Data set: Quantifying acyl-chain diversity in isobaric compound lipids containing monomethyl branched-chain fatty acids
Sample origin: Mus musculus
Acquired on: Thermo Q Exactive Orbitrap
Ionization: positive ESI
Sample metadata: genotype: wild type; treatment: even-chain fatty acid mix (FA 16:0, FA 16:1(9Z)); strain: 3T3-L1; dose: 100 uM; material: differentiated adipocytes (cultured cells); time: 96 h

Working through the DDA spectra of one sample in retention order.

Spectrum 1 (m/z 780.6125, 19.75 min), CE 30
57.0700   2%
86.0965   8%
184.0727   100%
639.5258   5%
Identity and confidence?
No confident match or formula.

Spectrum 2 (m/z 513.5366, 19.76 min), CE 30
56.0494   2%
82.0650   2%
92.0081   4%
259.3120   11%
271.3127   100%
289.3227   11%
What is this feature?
No annotation.

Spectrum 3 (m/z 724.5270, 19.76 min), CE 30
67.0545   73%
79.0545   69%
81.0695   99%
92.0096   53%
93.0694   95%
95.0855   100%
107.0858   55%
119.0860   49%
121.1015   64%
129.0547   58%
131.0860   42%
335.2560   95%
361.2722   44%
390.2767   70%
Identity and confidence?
Likely formula C41H74NO7P ([M+H]+, ion C41H75NO7P+). Class: Glycerophospholipids. Confidence 0.98.
Peak assignments: m/z 67.0545 C5H7+; m/z 79.0545 C6H7+; m/z 81.0695 C6H9+; m/z 93.0694 C7H9+; m/z 95.0855 C7H11+; m/z 107.0858 C8H11+; m/z 119.0860 C9H11+; m/z 121.1015 C9H13+; m/z 129.0547 C6H9O3+; m/z 131.0860 C10H11+; m/z 361.2722 C23H37O3+; m/z 390.2767 C20H41NO4P+

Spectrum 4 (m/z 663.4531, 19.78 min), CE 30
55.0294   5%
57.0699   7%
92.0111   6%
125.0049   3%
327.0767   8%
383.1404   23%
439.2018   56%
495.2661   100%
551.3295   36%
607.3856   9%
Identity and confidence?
Unknown.

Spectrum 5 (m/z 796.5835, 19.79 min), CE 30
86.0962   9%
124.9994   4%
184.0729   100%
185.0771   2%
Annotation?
Ion formula C45H83NO8P+; adduct and structure open. Class: Glycerophospholipids. Confidence 0.95.
Peak assignments: m/z 86.0962 C5H12N+; m/z 184.0729 C5H15NO4P+
